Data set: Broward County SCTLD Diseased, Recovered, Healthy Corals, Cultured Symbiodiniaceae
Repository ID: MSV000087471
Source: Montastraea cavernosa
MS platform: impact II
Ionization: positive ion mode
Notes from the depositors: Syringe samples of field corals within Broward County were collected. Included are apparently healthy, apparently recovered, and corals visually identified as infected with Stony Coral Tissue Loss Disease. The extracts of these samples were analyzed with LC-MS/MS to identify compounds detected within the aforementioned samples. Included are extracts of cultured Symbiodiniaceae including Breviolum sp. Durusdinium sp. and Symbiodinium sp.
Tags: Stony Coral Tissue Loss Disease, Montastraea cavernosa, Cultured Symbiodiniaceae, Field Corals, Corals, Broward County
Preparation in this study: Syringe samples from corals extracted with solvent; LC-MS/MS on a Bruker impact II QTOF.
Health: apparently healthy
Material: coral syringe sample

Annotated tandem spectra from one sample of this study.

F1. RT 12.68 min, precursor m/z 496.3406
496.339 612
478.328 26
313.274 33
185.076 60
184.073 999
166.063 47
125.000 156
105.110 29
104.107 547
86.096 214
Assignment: [M+H]+ of LPC 16:0, C24H50NO7P (rule-based lipid annotation).
Peak assignments: 86.096 C5H12N+ | 104.107 C5H14NO+ | 125.000 C2H6O4P+ | 166.063 C5H13NO3P+ | 184.073 C5H15NO4P+ | 496.339 precursor

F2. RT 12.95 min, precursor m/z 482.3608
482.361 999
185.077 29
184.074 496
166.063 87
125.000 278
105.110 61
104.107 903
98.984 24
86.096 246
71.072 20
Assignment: [M+H]+ of LPC O-16:0, C24H52NO6P; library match, given at the level the spectrum supports. Class: ether lysophosphatidylcholine.
Peak assignments: 86.096 C5H12N+ | 98.984 H4O4P+ | 104.107 C5H14NO+ | 125.000 C2H6O4P+ | 166.063 C5H13NO3P+ | 184.074 C5H15NO4P+ | 482.361 precursor

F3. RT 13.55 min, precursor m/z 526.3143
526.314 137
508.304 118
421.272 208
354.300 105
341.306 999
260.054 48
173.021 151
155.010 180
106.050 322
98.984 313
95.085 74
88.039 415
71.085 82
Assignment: Level 3: C24H48NO9P | [M+H]+ | LPS 18:0 or isomer. Compound class: lysophosphatidylserine.
Peak assignments: 95.085 C7H11+ | 98.984 H4O4P+ | 106.050 C3H8NO3+ | 155.010 C3H8O5P+ | 173.021 C3H10O6P+ | 341.306 C21H41O3+ | 354.300 C21H40NO3+ | 421.272 C21H42O6P+ | 526.314 precursor

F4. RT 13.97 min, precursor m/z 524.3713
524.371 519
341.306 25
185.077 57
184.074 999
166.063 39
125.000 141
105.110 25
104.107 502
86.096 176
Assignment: Level 3: LPC 18:0 | C26H54NO7P | [M+H]+.
Peak assignments: 86.096 C5H12N+ | 104.107 C5H14NO+ | 125.000 C2H6O4P+ | 184.074 C5H15NO4P+ | 524.371 precursor

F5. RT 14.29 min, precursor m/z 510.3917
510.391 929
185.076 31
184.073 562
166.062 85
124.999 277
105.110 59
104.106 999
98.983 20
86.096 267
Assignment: Lipid LPC O-18:0 (C26H56NO6P, [M+H]+), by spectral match. (ether lysophosphatidylcholine).
Peak assignments: 86.096 C5H12N+ | 98.983 H4O4P+ | 104.106 C5H14NO+ | 124.999 C2H6O4P+ | 166.062 C5H13NO3P+ | 184.073 C5H15NO4P+ | 510.391 precursor

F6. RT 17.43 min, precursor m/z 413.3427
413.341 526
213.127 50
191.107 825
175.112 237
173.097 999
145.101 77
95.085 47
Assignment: C28H45O2+; most likely C28H44O2 as [M+H]+. No structure assigned. Likely class: Steroids and steroid derivatives.
Chance of each structure for C28H44O2 [M+H]+: CC(C)C(C)CCC(C)C1CCC2C3=C(CCC21C)C1(C)CCC(O)CC1=CC3=O (in silico): 20% | none of these: 80%
Peak assignments: 95.085 C7H11+ | 145.101 C11H13+ | 173.097 C12H13O+ | 175.112 C12H15O+ | 191.107 C12H15O2+ | 213.127 C15H17O+ | 413.341 precursor

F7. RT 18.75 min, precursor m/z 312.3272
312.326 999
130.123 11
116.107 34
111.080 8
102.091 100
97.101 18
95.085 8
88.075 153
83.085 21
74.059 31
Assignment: C20H42NO+; most likely C20H41NO as [M+H]+. No structure assigned. Likely class: Fatty Acyls.
Chance of each structure for C20H41NO [M+H]+: Icosanamide, CCCCCCCCCCCCCCCCCCCC(N)=O: 50% | 3,7,11,15-tetramethylhexadecanamide, CC(C)CCCC(C)CCCC(C)CCCC(C)CC(N)=O: 4% | none of these: 46%
Peak assignments: 74.059 C3H8NO+ | 83.085 C6H11+ | 88.075 C4H10NO+ | 95.085 C7H11+ | 97.101 C7H13+ | 102.091 C5H12NO+ | 111.080 C7H11O+ | 116.107 C6H14NO+ | 130.123 C7H16NO+ | 312.326 precursor

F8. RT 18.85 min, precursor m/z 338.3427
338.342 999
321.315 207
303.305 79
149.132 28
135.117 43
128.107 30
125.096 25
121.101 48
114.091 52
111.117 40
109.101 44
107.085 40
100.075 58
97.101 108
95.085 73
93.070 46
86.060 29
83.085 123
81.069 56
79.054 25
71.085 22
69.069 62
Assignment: FA 22:1 amide, C22H43NO, [M+H]+ (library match). Double-bond position and branching are not determined. Class: fatty acid amide.
Peak assignments: 69.069 C5H9+ | 71.085 C5H11+ | 79.054 C6H7+ | 81.069 C6H9+ | 83.085 C6H11+ | 86.060 C4H8NO+ | 93.070 C7H9+ | 95.085 C7H11+ | 97.101 C7H13+ | 100.075 C5H10NO+ | 107.085 C8H11+ | 109.101 C8H13+ | 111.117 C8H15+ | 114.091 C6H12NO+ | 121.101 C9H13+ | 125.096 C8H13O+ | 128.107 C7H14NO+ | 135.117 C10H15+ | 149.132 C11H17+ | 303.305 C22H39+ | 321.315 C22H41O+ | 338.342 precursor

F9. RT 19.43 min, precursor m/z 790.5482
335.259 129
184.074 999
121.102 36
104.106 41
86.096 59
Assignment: Unknown.

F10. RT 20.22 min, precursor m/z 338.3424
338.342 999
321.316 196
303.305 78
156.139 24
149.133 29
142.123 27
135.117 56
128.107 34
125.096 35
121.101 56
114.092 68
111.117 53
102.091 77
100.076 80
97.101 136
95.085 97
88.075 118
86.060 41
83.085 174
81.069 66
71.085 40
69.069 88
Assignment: Tentative: FA 22:1 amide (C22H43NO, [M+H]+). (fatty acid amide).
Peak assignments: 69.069 C5H9+ | 71.085 C5H11+ | 81.069 C6H9+ | 83.085 C6H11+ | 86.060 C4H8NO+ | 95.085 C7H11+ | 97.101 C7H13+ | 100.076 C5H10NO+ | 111.117 C8H15+ | 114.092 C6H12NO+ | 121.101 C9H13+ | 125.096 C8H13O+ | 128.107 C7H14NO+ | 135.117 C10H15+ | 142.123 C8H16NO+ | 149.133 C11H17+ | 156.139 C9H18NO+ | 303.305 C22H39+ | 321.316 C22H41O+ | 338.342 precursor

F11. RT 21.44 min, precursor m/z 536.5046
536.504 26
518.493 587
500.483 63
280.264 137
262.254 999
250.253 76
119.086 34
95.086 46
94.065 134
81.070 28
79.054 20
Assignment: C34H66NO3+; most likely C34H65NO3 as [M+H]+. No structure assigned.
Peak assignments: 94.065 C6H8N+ | 95.086 C7H11+ | 250.253 C17H32N+ | 262.254 C18H32N+ | 280.264 C18H34NO+ | 500.483 C34H62NO+ | 518.493 C34H64NO2+ | 536.504 precursor

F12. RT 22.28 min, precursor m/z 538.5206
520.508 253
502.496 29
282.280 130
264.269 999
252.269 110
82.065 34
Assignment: Lipid: Cer 18:1;O2/16:0 (C34H67NO3, [M+H]+).
Peak assignments: 252.269 C17H34N+ | 264.269 C18H34N+ | 282.280 C18H36NO+ | 520.508 C34H66NO2+
